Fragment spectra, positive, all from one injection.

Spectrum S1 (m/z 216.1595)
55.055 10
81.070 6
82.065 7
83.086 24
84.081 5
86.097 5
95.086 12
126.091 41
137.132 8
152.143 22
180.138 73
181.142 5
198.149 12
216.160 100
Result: Ion formula C11H22NO3+; adduct and structure open. Retention 2.5 min.
Annotated peaks: 55.055 C4H7+ | 81.070 C6H9+ | 82.065 C5H8N+ | 83.086 C6H11+ | 84.081 C5H10N+ | 86.097 C5H12N+ | 95.086 C7H11+ | 126.091 C7H12NO+ | 137.132 C10H17+ | 152.143 C10H18N+ | 180.138 C11H18NO+ | 198.149 C11H20NO2+ | 216.160 C11H22NO3+ (precursor)

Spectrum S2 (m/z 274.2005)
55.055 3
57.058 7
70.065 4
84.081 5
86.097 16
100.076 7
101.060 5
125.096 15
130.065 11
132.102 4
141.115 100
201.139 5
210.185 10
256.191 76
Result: Tentative composition C14H28NO4+. Retention 2.6 min.
Annotated peaks: 84.081 C5H10N+ | 86.097 C5H12N+ | 100.076 C5H10NO+ | 101.060 C5H9O2+ | 125.096 C8H13O+ | 130.065 C9H8N+ | 210.185 C13H24NO+ | 256.191 C14H26NO3+

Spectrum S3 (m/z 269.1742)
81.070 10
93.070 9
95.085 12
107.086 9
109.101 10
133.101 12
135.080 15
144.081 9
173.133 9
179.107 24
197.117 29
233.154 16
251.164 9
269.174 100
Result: Level 4: C15H25O4+. Retention 2.7 min.
Annotated peaks: 81.070 C6H9+ | 93.070 C7H9+ | 95.085 C7H11+ | 107.086 C8H11+ | 109.101 C8H13+ | 135.080 C9H11O+ | 173.133 C13H17+ | 179.107 C11H15O2+ | 197.117 C11H17O3+ | 233.154 C15H21O2+ | 251.164 C15H23O3+ | 269.174 C15H25O4+ (precursor)

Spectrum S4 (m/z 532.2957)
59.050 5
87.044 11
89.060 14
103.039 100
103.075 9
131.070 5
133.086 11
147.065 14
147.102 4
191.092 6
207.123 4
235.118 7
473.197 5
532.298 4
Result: Ion C22H46NO13+, likely [M+NH4]+ of C22H42O13; structure open. Class: Carboxylic acids and derivatives. Retention 2.8 min.
Annotated peaks: 59.050 C3H7O+ | 87.044 C4H7O2+ | 89.060 C4H9O2+ | 103.039 C4H7O3+ | 103.075 C5H11O2+ | 131.070 C6H11O3+ | 147.065 C6H11O4+ | 191.092 C8H15O5+ | 235.118 C10H19O6+ | 532.298 C22H46NO13+ (precursor)
Ranked candidates for C22H42O13 [M+NH4]+: COC(=O)CCOCCOCCOCCOCCOCCOCCOCCOCCOCC(=O)O (0.21) | O=CCOCCOCCOCCOCCOCCOCCOCCOCCOCCOCC(=O)O (0.18) | COC(=O)COCCOCCOCCOCCOCCOCCOCCOCCOCC(=O)OC (0.06) | CC(=O)OCCOCCOCCOCCOCCOCCOCCOCCOCCOCC(=O)O (0.06) | none of these (0.49)

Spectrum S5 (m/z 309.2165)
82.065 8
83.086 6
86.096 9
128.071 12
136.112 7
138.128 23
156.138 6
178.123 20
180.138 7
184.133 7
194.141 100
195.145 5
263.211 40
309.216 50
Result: Best formula C17H28N2O3 as [M+H]+; not identified further. Retention 2.9 min.
Annotated peaks: 82.065 C5H8N+ | 83.086 C6H11+ | 86.096 C5H12N+ | 128.071 C6H10NO2+ | 136.112 C9H14N+ | 138.128 C9H16N+ | 156.138 C9H18NO+ | 178.123 C11H16NO+ | 180.138 C11H18NO+ | 184.133 C10H18NO2+ | 194.141 C11H18N2O+• | 263.211 C16H27N2O+ | 309.216 C17H29N2O3+ (precursor)

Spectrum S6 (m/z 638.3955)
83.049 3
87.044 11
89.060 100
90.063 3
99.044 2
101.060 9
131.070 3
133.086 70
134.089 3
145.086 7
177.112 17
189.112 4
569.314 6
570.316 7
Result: Ion C27H60NO15+, likely [M+NH4]+ of C27H56O15; structure open. Class: Glycerolipids. Retention 2.9 min.
Annotated peaks: 87.044 C4H7O2+ | 89.060 C4H9O2+ | 101.060 C5H9O2+ | 145.086 C7H13O3+ | 177.112 C8H17O4+
Ranked candidates for C27H56O15 [M+NH4]+: OCCOCCOCCOCCOCCOCCOCCOCCOCCOCCOCCOCOCCOCCO (0.11) | OCCOCCOCCOCCOCCOCCOCC(O)COCCOCCOCCOCCOCCOCCO (in silico) (0.10) | none of these (0.79)

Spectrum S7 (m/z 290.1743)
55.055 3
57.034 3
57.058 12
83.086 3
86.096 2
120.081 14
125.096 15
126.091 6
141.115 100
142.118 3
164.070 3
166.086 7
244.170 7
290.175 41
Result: Tentative composition C17H24NO3+. Retention 3.0 min.
Annotated peaks: 120.081 C8H10N+ | 125.096 C8H13O+ | 126.091 C7H12NO+ | 166.086 C9H12NO2+ | 244.170 C16H22NO+ | 290.175 C17H24NO3+ (precursor)

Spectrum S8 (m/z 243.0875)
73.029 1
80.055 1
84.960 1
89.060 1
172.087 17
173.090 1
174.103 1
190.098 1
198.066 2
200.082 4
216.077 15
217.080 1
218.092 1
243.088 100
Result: [M+H]+ of lumichrome (C12H10N4O2); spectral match. Cc1cc2nc3nc(O)nc(O)c3nc2cc1C. Belongs to Pteridines and derivatives. Retention 3.2 min.
Annotated peaks: 172.087 C10H10N3+ | 198.066 C11H8N3O+ | 200.082 C11H10N3O+ | 216.077 C11H10N3O2+ | 243.088 C12H11N4O2+ (precursor)

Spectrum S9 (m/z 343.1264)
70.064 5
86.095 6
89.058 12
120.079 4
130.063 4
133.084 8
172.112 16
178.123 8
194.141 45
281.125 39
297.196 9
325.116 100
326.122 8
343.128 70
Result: Ion formula C16H20N2NaO5+; adduct and structure open. This ion alone may not settle the call. Retention 3.3 min.
Annotated peaks: 120.079 C6H11NNa+ | 130.063 C7H9NNa+ | 172.112 C12H14N+ | 178.123 C11H16NO+ | 194.141 C11H18N2O+• | 281.125 C15H18N2NaO2+ | 325.116 C16H18N2NaO4+ | 343.128 C16H20N2NaO5+ (precursor)

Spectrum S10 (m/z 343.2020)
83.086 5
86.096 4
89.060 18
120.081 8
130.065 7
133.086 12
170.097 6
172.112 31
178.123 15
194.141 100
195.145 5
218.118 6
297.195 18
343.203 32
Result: Ion formula C20H27N2O3+; adduct and structure open. Retention 3.5 min.
Annotated peaks: 83.086 C6H11+ | 86.096 C5H12N+ | 120.081 C8H10N+ | 130.065 C9H8N+ | 170.097 C12H12N+ | 172.112 C12H14N+ | 178.123 C11H16NO+ | 194.141 C11H18N2O+• | 218.118 C13H16NO2+ | 297.195 C19H25N2O+ | 343.203 C20H27N2O3+ (precursor)

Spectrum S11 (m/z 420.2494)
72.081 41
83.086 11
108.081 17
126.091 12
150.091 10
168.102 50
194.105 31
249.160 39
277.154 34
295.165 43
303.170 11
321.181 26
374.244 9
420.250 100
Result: Ion formula C22H34N3O5+; adduct and structure open. Retention 3.5 min.
Annotated peaks: 72.081 C4H10N+ | 83.086 C6H11+ | 108.081 C7H10N+ | 126.091 C7H12NO+ | 150.091 C9H12NO+ | 168.102 C9H14NO2+ | 194.105 C10H14N2O2+• | 249.160 C14H21N2O2+ | 277.154 C15H21N2O3+ | 295.165 C15H23N2O4+ | 303.170 C17H23N2O3+ | 321.181 C17H25N2O4+ | 374.244 C21H32N3O3+ | 420.250 C22H34N3O5+ (precursor)

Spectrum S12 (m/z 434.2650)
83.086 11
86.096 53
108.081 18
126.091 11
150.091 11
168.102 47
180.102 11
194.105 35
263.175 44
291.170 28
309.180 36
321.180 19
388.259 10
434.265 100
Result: Ion formula C23H36N3O5+; adduct and structure open. Retention 3.7 min.
Annotated peaks: 83.086 C6H11+ | 86.096 C5H12N+ | 108.081 C7H10N+ | 126.091 C7H12NO+ | 150.091 C9H12NO+ | 168.102 C9H14NO2+ | 180.102 C10H14NO2+ | 194.105 C10H14N2O2+• | 263.175 C15H23N2O2+ | 291.170 C16H23N2O3+ | 309.180 C16H25N2O4+ | 321.180 C17H25N2O4+ | 388.259 C22H34N3O3+ | 434.265 C23H36N3O5+ (precursor)

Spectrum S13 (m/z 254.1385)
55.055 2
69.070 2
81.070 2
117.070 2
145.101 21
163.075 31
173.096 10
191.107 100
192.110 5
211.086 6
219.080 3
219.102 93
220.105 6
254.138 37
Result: Ion formula C13H20NO4+; adduct and structure open. Class: Phenylpropanoic acids. Retention 3.8 min.
Annotated peaks: 145.101 C11H13+ | 163.075 C10H11O2+ | 173.096 C12H13O+ | 191.107 C12H15O2+ | 219.102 C13H15O3+ | 254.138 C13H20NO4+ (precursor)

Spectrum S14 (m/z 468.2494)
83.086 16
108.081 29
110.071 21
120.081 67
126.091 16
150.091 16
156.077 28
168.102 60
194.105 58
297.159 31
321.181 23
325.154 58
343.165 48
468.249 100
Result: Tentative composition C26H34N3O5+. Retention 3.8 min.
Annotated peaks: 83.086 C6H11+ | 108.081 C7H10N+ | 110.071 C5H8N3+ | 120.081 C8H10N+ | 126.091 C7H12NO+ | 150.091 C9H12NO+ | 156.077 C6H10N3O2+ | 168.102 C9H14NO2+ | 194.105 C10H14N2O2+• | 297.159 C18H21N2O2+ | 321.181 C17H25N2O4+ | 325.154 C19H21N2O3+ | 343.165 C19H23N2O4+ | 468.249 C26H34N3O5+ (precursor)

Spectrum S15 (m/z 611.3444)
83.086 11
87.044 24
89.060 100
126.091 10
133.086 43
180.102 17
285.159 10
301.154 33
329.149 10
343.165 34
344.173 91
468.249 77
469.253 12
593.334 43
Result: Ion C33H47N4O7+, likely [M+H]+ of C33H46N4O7; structure open. Class: Tetrapyrroles and derivatives. Retention 3.8 min.
Annotated peaks: 83.086 C6H11+ | 87.044 C4H7O2+ | 126.091 C7H12NO+ | 180.102 C10H14NO2+ | 285.159 C17H21N2O2+ | 301.154 C17H21N2O3+ | 329.149 C18H21N2O4+ | 343.165 C19H23N2O4+ | 344.173 C19H24N2O4+• | 468.249 C26H34N3O5+ | 593.334 C33H45N4O6+

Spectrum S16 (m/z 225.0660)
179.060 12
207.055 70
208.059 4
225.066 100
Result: C13H8N2O2, seen as [M+H]+; assigned to phenazine-1-carboxylic acid, O=C(O)c1cccc2nc3ccccc3nc12. Class: Diazanaphthalenes. Retention 4.1 min.
Annotated peaks: 179.060 C12H7N2+ | 207.055 C13H7N2O+ | 225.066 C13H9N2O2+ (precursor)
Ranked candidates for C13H8N2O2 [M+H]+: phenazine-1-carboxylic acid, O=C(O)c1cccc2nc3ccccc3nc12 (0.95) | none of these (0.05)

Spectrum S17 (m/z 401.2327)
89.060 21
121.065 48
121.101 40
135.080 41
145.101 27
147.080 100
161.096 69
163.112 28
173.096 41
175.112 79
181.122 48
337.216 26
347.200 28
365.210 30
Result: The ion is best explained as C24H33O5+. Retention 4.2 min.
Annotated peaks: 121.065 C8H9O+ | 121.101 C9H13+ | 135.080 C9H11O+ | 145.101 C11H13+ | 147.080 C10H11O+ | 161.096 C11H13O+ | 163.112 C11H15O+ | 173.096 C12H13O+ | 175.112 C12H15O+ | 181.122 C11H17O2+ | 337.216 C23H29O2+ | 347.200 C24H27O2+ | 365.210 C24H29O3+

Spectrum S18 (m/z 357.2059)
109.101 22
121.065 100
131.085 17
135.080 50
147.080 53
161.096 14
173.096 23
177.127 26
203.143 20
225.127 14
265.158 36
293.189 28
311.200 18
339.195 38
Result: Ion formula C22H29O4+; adduct and structure open. Class: Steroids and steroid derivatives. Retention 4.4 min.
Annotated peaks: 109.101 C8H13+ | 121.065 C8H9O+ | 131.085 C10H11+ | 135.080 C9H11O+ | 147.080 C10H11O+ | 161.096 C11H13O+ | 173.096 C12H13O+ | 177.127 C12H17O+ | 203.143 C14H19O+ | 225.127 C16H17O+ | 265.158 C19H21O+ | 293.189 C21H25O+ | 311.200 C21H27O2+ | 339.195 C22H27O3+

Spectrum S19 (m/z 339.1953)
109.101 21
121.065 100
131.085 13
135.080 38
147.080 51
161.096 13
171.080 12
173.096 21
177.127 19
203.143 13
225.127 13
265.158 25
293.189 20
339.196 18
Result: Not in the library, but it fragments like 17alpha-Ethinylestradiol-3-methylether (C#CC1(O)CCC2C3CCc4cc(OC)ccc4C3CCC21C) offset by +27.9949 = +CO. So [M+H]+ of C22H26O3. The scaffold is a hypothesis. May be an in-source fragment of S18. Retention 4.4 min.
Annotated peaks: 109.101 C8H13+ | 121.065 C8H9O+ | 131.085 C10H11+ | 135.080 C9H11O+ | 147.080 C10H11O+ | 161.096 C11H13O+ | 171.080 C12H11O+ | 173.096 C12H13O+ | 177.127 C12H17O+ | 225.127 C16H17O+ | 265.158 C19H21O+ | 293.189 C21H25O+ | 339.196 C22H27O3+ (precursor)

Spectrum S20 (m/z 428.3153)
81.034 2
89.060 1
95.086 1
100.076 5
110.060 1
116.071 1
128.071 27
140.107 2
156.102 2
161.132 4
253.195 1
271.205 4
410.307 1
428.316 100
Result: Ion C27H42NO3+, likely [M+H]+ of C27H41NO3; structure open. Retention 4.4 min.
Annotated peaks: 81.034 C5H5O+ | 100.076 C5H10NO+ | 128.071 C6H10NO2+ | 140.107 C8H14NO+ | 156.102 C8H14NO2+ | 161.132 C12H17+ | 271.205 C19H27O+ | 428.316 C27H42NO3+ (precursor)

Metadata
Organism or sample type: Homo sapiens
Acquired on: Q Exactive
Study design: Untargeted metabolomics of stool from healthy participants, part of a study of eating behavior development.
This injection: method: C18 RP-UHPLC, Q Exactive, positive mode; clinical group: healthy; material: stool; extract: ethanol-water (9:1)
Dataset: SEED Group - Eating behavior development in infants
